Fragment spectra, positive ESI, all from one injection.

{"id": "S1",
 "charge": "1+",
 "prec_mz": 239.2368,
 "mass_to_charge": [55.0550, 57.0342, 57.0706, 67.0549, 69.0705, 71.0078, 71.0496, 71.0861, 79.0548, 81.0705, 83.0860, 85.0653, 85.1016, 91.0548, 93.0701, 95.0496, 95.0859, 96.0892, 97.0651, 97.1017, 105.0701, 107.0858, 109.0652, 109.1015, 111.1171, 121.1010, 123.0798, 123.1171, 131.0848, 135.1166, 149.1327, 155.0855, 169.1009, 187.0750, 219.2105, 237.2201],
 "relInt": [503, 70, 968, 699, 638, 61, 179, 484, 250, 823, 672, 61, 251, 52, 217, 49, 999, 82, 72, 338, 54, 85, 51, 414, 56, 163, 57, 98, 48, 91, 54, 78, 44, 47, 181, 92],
 "ion": ["C4H7+", "C3H5O+", "C4H9+", "C5H7+", "C5H9+", "", "C4H7O+", "C5H11+", "C6H7+", "C6H9+", "C6H11+", "C5H9O+", "C6H13+", "", "C7H9+", "", "C7H11+", "", "", "C7H13+", "", "", "", "C8H13+", "C8H15+", "", "", "C9H15+", "", "", "", "", "", "", "", ""]}
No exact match. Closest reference: stearic acid, CCCCCCCCCCCCCCCCCC(=O)O ([M+H-H2O]+ 267.2682), shifted by -28.0313 (-C2H4). Ion formula C16H31O+. The scaffold is a hypothesis. Observed at 4 s.

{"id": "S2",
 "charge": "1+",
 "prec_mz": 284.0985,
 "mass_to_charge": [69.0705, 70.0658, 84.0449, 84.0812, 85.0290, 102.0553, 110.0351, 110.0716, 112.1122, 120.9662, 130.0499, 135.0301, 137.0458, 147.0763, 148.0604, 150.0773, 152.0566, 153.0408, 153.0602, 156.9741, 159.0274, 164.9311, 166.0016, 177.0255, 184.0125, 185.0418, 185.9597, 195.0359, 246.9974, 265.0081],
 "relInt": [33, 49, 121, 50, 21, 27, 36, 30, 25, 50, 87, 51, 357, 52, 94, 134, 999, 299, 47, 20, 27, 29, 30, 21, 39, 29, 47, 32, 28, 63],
 "ion": ["", "C4H8N+", "C4H6NO+", "C5H10N+", "", "", "", "", "", "", "C5H8NO3+", "", "", "C5H11N2O3+", "C5H10NO4+", "", "C5H6N5O+", "C5H5N4O2+", "", "", "", "", "", "", "", "", "", "", "", ""]}
C10H14N5O5+; most likely C10H13N5O5 as [M+H]+. No structure assigned. Class: Purine nucleosides. Observed at 24 s.
Ranked candidates for C10H13N5O5 [M+H]+: 0.12 Guanosine, Nc1nc2c(ncn2C2OC(CO)C(O)C2O)c(=O)[nH]1 | 0.05 O=c1[nH]c(NC2OCC(O)C(O)C2O)nc2nc[nH]c12 | 0.03 Crotonoside, Nc1nc(O)nc2c1ncn2C1OC(CO)C(O)C1O | 0.80 other

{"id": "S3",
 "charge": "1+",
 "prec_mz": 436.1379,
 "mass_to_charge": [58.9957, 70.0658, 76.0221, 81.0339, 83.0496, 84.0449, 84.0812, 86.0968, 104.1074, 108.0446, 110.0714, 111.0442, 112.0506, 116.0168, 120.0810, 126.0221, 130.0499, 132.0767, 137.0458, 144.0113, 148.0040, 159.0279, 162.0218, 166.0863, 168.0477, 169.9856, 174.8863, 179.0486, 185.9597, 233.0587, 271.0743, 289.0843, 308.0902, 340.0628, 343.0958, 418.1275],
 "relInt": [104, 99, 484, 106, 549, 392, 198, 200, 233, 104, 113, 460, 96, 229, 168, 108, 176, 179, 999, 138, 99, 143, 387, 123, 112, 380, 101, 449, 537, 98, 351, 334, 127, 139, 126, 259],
 "ion": ["C2H3S+", "C4H8N+", "C2H6NS+", "C5H5O+", "C5H7O+", "C4H6NO+", "C5H10N+", "C5H12N+", "C5H14NO+", "C6H6NO+", "C5H8N3+", "C6H7O2+", "C4H6N3O+", "C4H6NOS+", "C8H10N+", "C2H8NO3S+", "C5H8NO3+", "C4H10N3O2+", "C4H9O5+", "C5H6NO2S+", "", "C4H5N3O4+•", "C5H8NO3S+", "C9H12NO2+", "C8H10NOS+", "", "", "C5H11N2O3S+", "", "", "C11H15N2O4S+", "", "C15H16O7+•", "C15H16O7S+•", "C14H19N2O6S+", "C16H24N3O8S+"]}
C16H26N3O9S+; most likely C16H25N3O9S as [M+H]+. No structure assigned. Observed at 30 s.

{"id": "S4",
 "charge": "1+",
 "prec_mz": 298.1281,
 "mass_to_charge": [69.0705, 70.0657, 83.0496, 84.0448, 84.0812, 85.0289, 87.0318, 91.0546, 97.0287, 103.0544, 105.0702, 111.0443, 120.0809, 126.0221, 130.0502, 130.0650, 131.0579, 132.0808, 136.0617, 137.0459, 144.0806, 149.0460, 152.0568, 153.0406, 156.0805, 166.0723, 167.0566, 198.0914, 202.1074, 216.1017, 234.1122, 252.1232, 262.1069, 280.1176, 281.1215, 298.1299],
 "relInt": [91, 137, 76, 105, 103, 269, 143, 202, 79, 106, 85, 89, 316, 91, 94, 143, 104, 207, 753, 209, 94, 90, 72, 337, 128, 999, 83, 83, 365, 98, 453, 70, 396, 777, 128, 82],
 "ion": ["C5H9+", "C4H8N+", "C5H7O+", "C4H6NO+", "C5H10N+", "C4H5O2+", "", "C7H7+", "C5H5O2+", "C8H7+", "C8H9+", "C6H7O2+", "C8H10N+", "", "C5H8NO3+", "C9H8N+", "", "C9H10N+", "C4H10NO4+", "", "C10H10N+", "", "", "C4H9O6+", "C11H10N+", "C5H12NO5+", "", "C13H12NO+", "C9H16NO4+", "C13H14NO2+", "C13H16NO3+", "C13H18NO4+", "C14H16NO4+", "C14H18NO5+", "", "C14H20NO6+ (precursor)"]}
C14H20NO6+; most likely C14H19NO6 as [M+H]+. No structure assigned. Class: Carboxylic acids and derivatives. Observed at 30 s.
Ranked candidates for C14H19NO6 [M+H]+: 0.17 O=C(O)C(Cc1ccccc1)NCC(=O)C(O)C(O)CO | 0.14 O=C(O)C(Cc1ccccc1)NCC1(O)OCC(O)C1O | 0.69 other

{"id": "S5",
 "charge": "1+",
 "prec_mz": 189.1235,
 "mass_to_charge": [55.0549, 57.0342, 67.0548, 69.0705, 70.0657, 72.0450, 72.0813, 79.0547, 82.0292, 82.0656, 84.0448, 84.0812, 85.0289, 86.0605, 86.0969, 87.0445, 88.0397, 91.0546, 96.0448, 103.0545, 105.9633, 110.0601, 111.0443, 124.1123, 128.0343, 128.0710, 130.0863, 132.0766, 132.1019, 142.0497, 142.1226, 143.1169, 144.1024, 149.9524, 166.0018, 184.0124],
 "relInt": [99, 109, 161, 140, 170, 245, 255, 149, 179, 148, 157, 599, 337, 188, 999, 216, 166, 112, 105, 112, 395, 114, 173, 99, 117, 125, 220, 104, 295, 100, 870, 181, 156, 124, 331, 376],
 "ion": ["C4H7+", "C3H5O+", "C5H7+", "C5H9+", "C4H8N+", "C3H6NO+", "C4H10N+", "C6H7+", "C4H4NO+", "C5H8N+", "C4H6NO+", "C5H10N+", "C4H5O2+", "C4H8NO+", "C5H12N+", "C4H7O2+", "C3H6NO2+", "C7H7+", "C5H6NO+", "", "", "C6H8NO+", "C6H7O2+", "", "", "C6H10NO2+", "C6H12NO2+", "", "C6H14NO2+", "", "", "", "C7H14NO2+", "", "", ""]}
Ion formula C8H17N2O3+; adduct and structure open. Observed at 32 s.

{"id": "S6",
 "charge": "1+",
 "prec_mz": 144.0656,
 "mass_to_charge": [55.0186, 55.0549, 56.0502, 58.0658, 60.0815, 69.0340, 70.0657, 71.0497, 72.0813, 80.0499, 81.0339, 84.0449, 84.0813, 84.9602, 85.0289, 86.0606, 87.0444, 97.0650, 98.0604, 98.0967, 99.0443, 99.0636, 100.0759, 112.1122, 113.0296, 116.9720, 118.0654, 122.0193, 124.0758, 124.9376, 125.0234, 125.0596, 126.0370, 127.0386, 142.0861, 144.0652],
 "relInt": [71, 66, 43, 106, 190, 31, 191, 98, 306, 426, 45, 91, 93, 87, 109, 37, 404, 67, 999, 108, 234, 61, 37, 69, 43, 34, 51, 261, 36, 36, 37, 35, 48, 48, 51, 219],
 "ion": ["C3H3O+", "C4H7+", "C3H6N+", "C3H8N+", "C3H10N+", "", "C4H8N+", "C4H7O+", "C4H10N+", "C5H6N+", "C5H5O+", "C4H6NO+", "", "", "C4H5O2+", "", "C4H7O2+", "", "C5H8NO+", "", "C5H7O2+", "", "", "", "", "", "", "", "", "", "", "", "", "C6H7O3+", "", "C6H10NO3+ (precursor)"]}
Ion formula C6H10NO3+; adduct and structure open. Observed at 32 s.

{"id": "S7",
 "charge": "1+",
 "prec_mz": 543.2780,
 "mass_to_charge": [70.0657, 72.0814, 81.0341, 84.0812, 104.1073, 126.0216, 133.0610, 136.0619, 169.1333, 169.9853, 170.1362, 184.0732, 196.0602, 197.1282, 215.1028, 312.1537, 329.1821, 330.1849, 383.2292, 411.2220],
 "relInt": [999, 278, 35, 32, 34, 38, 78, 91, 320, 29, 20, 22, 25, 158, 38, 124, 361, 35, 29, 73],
 "ion": ["C4H8N+", "C4H10N+", "", "", "", "", "C4H9N2O3+", "C5H6N5+", "C9H17N2O+", "", "", "", "", "C10H17N2O2+", "", "", "", "", "", "C14H31N6O8+"]}
C23H39N6O9+; most likely C23H38N6O9 as [M+H]+. No structure assigned. Class: Polypeptides. Observed at 77 s.
Ranked candidates for C23H38N6O9 [M+H]+: 0.20 CC(C)C(N)C(=O)NC(CC(=O)O)C(=O)N1CCCC1C(=O)NC(C(=O)NC(CC(N)=O)C(=O)O)C(C)C (in silico) | 0.80 other

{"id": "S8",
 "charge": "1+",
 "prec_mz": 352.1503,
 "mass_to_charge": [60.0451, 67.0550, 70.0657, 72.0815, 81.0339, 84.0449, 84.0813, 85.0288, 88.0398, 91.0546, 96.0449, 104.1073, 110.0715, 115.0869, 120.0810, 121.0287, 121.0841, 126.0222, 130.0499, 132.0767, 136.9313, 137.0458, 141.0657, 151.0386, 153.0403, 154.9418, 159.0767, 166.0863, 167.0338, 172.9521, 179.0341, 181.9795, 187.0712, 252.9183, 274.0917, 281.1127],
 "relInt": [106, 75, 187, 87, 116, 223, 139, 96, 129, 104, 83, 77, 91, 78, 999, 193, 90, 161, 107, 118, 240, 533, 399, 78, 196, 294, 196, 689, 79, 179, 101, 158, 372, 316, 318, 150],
 "ion": ["C2H6NO+", "C5H7+", "C4H8N+", "C4H10N+", "C5H5O+", "C4H6NO+", "C5H10N+", "C4H5O2+", "C3H6NO2+", "C7H7+", "C5H6NO+", "C5H14NO+", "C5H8N3+", "C5H11N2O+", "C8H10N+", "C7H5O2+", "", "", "C5H8NO3+", "C4H10N3O2+", "", "C4H9O5+", "C6H9N2O2+", "C8H7O3+", "C4H9O6+", "", "C6H11N2O3+", "C9H12NO2+", "C8H7O4+", "", "C9H7O4+", "", "C7H11N2O4+", "", "", "C13H17N2O5+"]}
C16H22N3O6+; most likely C16H21N3O6 as [M+H]+. No structure assigned. Observed at 94 s.
Ranked candidates for C16H21N3O6 [M+H]+: 0.40 Ala-Asp-Phe, CC(N)C(=O)NC(CC(=O)O)C(=O)NC(Cc1ccccc1)C(=O)O | 0.04 Glu-Gly-Phe, NC(CCC(=O)O)C(=O)NCC(=O)NC(Cc1ccccc1)C(=O)O | 0.56 other

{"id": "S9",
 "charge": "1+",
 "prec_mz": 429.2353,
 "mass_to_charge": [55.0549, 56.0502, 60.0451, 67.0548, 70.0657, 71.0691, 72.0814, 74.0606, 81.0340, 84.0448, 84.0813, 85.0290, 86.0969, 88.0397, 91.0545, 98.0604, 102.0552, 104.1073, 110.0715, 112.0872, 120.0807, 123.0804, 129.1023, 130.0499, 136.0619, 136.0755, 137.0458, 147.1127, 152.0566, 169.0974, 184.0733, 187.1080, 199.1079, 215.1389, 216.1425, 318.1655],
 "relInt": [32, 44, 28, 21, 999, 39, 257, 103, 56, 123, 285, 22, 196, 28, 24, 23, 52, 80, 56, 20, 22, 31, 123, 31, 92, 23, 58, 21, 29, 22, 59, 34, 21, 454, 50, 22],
 "ion": ["", "C3H6N+", "", "", "C4H8N+", "", "C4H10N+", "C3H8NO+", "C5H5O+", "C4H6NO+", "C5H10N+", "", "C5H12N+", "", "", "", "C4H8NO2+", "C5H14NO+", "C5H8N3+", "", "", "", "C6H13N2O+", "", "", "", "", "", "", "", "", "", "", "C10H19N2O3+", "", ""]}
C19H33N4O7+; most likely C19H32N4O7 as [M+H]+. No structure assigned. Observed at 122 s.

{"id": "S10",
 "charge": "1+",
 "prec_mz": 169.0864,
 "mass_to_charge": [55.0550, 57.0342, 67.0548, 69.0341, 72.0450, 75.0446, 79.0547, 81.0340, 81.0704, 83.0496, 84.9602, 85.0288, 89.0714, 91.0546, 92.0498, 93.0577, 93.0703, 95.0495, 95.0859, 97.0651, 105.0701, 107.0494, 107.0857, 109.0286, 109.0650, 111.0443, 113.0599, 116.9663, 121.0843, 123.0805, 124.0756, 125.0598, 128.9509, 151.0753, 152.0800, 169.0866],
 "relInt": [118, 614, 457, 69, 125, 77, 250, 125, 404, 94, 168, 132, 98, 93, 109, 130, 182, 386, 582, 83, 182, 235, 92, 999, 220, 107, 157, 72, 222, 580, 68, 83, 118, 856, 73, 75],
 "ion": ["C4H7+", "C3H5O+", "C5H7+", "C4H5O+", "", "C3H7O2+", "C6H7+", "C5H5O+", "C6H9+", "C5H7O+", "", "C4H5O2+", "", "C7H7+", "", "", "C7H9+", "C6H7O+", "C7H11+", "C6H9O+", "C8H9+", "C7H7O+", "C8H11+", "C6H5O2+", "C7H9O+", "C6H7O2+", "C6H9O2+", "", "", "C8H11O+", "", "C7H9O2+", "", "C9H11O2+", "", "C9H13O3+ (precursor)"]}
Ion formula C9H13O3+; adduct and structure open. Observed at 129 s.

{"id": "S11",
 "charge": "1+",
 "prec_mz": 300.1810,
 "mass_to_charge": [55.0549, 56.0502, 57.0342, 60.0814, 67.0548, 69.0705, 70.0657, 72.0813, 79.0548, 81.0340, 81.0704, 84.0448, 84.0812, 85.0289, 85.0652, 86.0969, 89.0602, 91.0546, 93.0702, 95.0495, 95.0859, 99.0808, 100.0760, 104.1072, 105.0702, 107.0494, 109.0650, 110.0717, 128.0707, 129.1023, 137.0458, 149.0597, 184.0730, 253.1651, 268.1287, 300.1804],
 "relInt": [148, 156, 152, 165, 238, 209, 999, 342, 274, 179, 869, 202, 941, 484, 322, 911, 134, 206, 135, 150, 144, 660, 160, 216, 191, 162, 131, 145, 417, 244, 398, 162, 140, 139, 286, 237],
 "ion": ["C4H7+", "C3H6N+", "C3H5O+", "C3H10N+", "C5H7+", "C5H9+", "C4H8N+", "C4H10N+", "C6H7+", "C5H5O+", "C6H9+", "C4H6NO+", "C5H10N+", "C4H5O2+", "C5H9O+", "C5H12N+", "C4H9O2+", "C7H7+", "C7H9+", "C6H7O+", "C7H11+", "C6H11O+", "C5H10NO+", "C5H14NO+", "C8H9+", "C7H7O+", "C7H9O+", "", "C6H10NO2+", "", "", "C9H9O2+", "", "", "", "C15H26NO5+ (precursor)"]}
Lipid: CAR 8:2;O (C15H25NO5, [M+H]+). The places of the oxygens and of any double bond are not determined. Observed at 129 s.

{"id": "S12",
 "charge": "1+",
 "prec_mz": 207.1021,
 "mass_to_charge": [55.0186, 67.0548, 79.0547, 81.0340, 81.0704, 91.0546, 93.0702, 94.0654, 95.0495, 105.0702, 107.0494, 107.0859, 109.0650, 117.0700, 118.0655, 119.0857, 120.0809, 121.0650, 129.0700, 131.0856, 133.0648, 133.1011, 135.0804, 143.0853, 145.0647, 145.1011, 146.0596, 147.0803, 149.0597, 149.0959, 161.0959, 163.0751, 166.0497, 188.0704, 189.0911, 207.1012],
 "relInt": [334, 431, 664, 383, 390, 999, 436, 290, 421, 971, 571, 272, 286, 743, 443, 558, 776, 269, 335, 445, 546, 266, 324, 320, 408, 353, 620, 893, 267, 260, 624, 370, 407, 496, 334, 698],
 "ion": ["C3H3O+", "C5H7+", "C6H7+", "C5H5O+", "C6H9+", "C7H7+", "C7H9+", "", "C6H7O+", "C8H9+", "C7H7O+", "C8H11+", "C7H9O+", "C9H9+", "", "C9H11+", "", "C8H9O+", "C10H9+", "C10H11+", "C9H9O+", "C10H13+", "C9H11O+", "C11H11+", "C10H9O+", "C11H13+", "", "C10H11O+", "C9H9O2+", "C10H13O+", "C11H13O+", "C10H11O2+", "", "", "C12H13O2+", "C12H15O3+ (precursor)"]}
The ion is best explained as C12H15O3+. Observed at 135 s.

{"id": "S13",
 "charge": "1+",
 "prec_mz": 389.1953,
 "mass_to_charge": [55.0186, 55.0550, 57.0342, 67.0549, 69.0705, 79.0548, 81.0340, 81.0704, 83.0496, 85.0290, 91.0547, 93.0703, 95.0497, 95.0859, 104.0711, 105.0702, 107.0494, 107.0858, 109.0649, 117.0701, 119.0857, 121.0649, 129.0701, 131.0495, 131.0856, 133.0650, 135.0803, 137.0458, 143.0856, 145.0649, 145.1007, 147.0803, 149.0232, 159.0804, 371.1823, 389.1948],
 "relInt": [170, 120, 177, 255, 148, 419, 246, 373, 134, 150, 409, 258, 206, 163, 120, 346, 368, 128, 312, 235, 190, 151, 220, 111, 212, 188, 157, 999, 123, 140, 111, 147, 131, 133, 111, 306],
 "ion": ["C3H3O+", "C4H7+", "C3H5O+", "C5H7+", "C5H9+", "C6H7+", "C5H5O+", "C6H9+", "C5H7O+", "C4H5O2+", "C7H7+", "C7H9+", "C6H7O+", "C7H11+", "", "C8H9+", "C7H7O+", "C8H11+", "C7H9O+", "C9H9+", "C9H11+", "C8H9O+", "C10H9+", "C9H7O+", "C10H11+", "C9H9O+", "C9H11O+", "C4H9O5+", "C11H11+", "C10H9O+", "C11H13+", "C10H11O+", "C8H5O3+", "C11H11O+", "", "C22H29O6+ (precursor)"]}
Ion formula C22H29O6+; adduct and structure open. Observed at 146 s.

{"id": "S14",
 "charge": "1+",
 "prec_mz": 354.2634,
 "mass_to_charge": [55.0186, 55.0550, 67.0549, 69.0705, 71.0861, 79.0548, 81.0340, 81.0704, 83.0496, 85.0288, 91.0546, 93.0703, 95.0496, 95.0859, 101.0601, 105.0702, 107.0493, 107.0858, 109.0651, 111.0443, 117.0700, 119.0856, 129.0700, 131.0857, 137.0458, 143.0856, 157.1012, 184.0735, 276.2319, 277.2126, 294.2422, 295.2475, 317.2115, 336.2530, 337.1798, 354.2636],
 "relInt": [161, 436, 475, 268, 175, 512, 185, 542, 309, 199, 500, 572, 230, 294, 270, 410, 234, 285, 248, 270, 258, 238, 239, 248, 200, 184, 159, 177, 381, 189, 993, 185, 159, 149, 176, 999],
 "ion": ["C3H3O+", "C4H7+", "C5H7+", "C5H9+", "C5H11+", "C6H7+", "C5H5O+", "C6H9+", "C5H7O+", "C4H5O2+", "C7H7+", "C7H9+", "C6H7O+", "C7H11+", "C5H9O2+", "C8H9+", "C7H7O+", "C8H11+", "C7H9O+", "C6H7O2+", "C9H9+", "C9H11+", "C10H9+", "C10H11+", "", "C11H11+", "C12H13+", "", "C18H30NO+", "", "C18H32NO2+", "", "", "C20H34NO3+", "", "C20H36NO4+ (precursor)"]}
Ion formula C20H36NO4+; adduct and structure open. Observed at 149 s.

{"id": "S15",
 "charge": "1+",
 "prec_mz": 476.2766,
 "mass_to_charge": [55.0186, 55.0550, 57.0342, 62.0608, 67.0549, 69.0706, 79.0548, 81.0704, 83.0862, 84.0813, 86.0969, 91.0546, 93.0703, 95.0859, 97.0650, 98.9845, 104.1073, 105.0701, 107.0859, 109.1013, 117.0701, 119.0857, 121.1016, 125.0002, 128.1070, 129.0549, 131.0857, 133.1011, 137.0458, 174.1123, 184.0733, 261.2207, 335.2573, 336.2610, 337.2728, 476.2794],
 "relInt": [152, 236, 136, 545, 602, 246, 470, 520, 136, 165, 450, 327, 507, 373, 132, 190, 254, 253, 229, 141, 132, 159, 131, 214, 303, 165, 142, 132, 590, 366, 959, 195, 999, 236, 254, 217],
 "ion": ["C3H3O+", "C4H7+", "C3H5O+", "C2H8NO+", "C5H7+", "C5H9+", "C6H7+", "C6H9+", "C6H11+", "C5H10N+", "C5H12N+", "C7H7+", "C7H9+", "C7H11+", "C6H9O+", "H4O4P+", "C5H14NO+", "C8H9+", "C8H11+", "C8H13+", "C9H9+", "C9H11+", "C9H13+", "C2H6O4P+", "C7H14NO+", "C6H9O3+", "C10H11+", "C10H13+", "", "C8H16NO3+", "", "C18H29O+", "C21H35O3+", "", "", "C23H43NO7P+ (precursor)"]}
Ion formula C23H43NO7P+; adduct and structure open. Class: Glycerophospholipids. Observed at 158 s.

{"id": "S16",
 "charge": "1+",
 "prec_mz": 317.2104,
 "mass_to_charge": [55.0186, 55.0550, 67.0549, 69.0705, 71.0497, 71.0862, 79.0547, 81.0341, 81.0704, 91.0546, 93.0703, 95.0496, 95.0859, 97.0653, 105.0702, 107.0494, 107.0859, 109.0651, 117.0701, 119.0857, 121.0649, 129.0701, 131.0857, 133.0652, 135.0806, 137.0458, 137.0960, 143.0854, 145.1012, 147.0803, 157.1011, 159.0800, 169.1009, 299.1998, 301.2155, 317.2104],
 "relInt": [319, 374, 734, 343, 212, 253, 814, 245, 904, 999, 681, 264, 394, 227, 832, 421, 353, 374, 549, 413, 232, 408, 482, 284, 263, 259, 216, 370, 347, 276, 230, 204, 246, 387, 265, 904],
 "ion": ["C3H3O+", "C4H7+", "C5H7+", "C5H9+", "C4H7O+", "C5H11+", "C6H7+", "C5H5O+", "C6H9+", "C7H7+", "C7H9+", "C6H7O+", "C7H11+", "C6H9O+", "C8H9+", "C7H7O+", "C8H11+", "C7H9O+", "C9H9+", "C9H11+", "C8H9O+", "C10H9+", "C10H11+", "C9H9O+", "C9H11O+", "", "C9H13O+", "C11H11+", "C11H13+", "C10H11O+", "C12H13+", "C11H11O+", "C13H13+", "", "", "C20H29O3+ (precursor)"]}
Ion formula C20H29O3+; adduct and structure open. Observed at 162 s.

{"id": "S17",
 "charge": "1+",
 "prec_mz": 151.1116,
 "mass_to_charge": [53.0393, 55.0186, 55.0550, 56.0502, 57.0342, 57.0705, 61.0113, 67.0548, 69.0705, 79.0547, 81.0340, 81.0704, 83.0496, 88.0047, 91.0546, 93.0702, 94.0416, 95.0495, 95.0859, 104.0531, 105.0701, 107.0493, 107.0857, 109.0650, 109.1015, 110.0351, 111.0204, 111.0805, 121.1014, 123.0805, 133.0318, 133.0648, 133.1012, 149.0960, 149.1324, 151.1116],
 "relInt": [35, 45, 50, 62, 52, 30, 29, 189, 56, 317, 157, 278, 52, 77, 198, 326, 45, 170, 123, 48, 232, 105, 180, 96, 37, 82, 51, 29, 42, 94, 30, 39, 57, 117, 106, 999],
 "ion": ["C4H5+", "C3H3O+", "C4H7+", "", "C3H5O+", "C4H9+", "", "C5H7+", "C5H9+", "C6H7+", "C5H5O+", "C6H9+", "C5H7O+", "", "C7H7+", "C7H9+", "C6H6O+•", "C6H7O+", "C7H11+", "", "C8H9+", "C7H7O+", "C8H11+", "C7H9O+", "C8H13+", "", "", "C7H11O+", "C9H13+", "C8H11O+", "", "", "C10H13+", "", "", "C10H15O+ (precursor)"]}
Ion formula C10H15O+; adduct and structure open. Observed at 164 s.

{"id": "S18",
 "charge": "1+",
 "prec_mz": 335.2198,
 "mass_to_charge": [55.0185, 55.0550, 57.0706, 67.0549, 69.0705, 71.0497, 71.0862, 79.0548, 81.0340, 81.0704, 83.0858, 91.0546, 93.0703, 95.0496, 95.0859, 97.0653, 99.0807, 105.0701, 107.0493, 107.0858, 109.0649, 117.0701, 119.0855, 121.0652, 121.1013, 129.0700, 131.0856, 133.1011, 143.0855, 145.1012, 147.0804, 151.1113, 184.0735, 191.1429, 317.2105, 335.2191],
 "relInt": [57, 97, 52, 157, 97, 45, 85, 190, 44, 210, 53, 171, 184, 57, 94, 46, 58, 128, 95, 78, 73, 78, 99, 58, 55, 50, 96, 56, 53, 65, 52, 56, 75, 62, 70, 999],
 "ion": ["C3H3O+", "C4H7+", "C4H9+", "C5H7+", "C5H9+", "", "", "C6H7+", "", "C6H9+", "C6H11+", "C7H7+", "C7H9+", "C6H7O+", "C7H11+", "C6H9O+", "", "C8H9+", "C7H7O+", "C8H11+", "C7H9O+", "C9H9+", "C9H11+", "C8H9O+", "C9H13+", "C10H9+", "C10H11+", "C10H13+", "C11H11+", "C11H13+", "", "", "", "", "", "C20H31O4+ (precursor)"]}
Level 3: C20H30O4 | [M+H]+ | 14-deoxyandrographolide or isomer | O1CC=C(CCC2C(=C)CCC3C(C)(CO)C(O)CCC23C)C1=O The isomer 7-hydroxy-1,4a-dimethyl-9-oxo-7-propan-2-yl-2,3,4,4b,5,6,10,10a-octahydrophenanthrene-1-carboxylic acid (CC(C)C1(O)C=C2C(=O)CC3C(C)(C(=O)O)CCCC3(C)C2CC1) fits about as well. Compound class: Lipids and lipid-like molecules > Prenol lipids. Observed at 164 s.

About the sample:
Organism: Mus musculus
Instrument: Q Exactive
This injection: extract: methanol-water (1:1); material: heart slices; latitude and longitude as deposited: 35.19 N, 97.44 W; method: C8 column, positive mode, Q Exactive
Study: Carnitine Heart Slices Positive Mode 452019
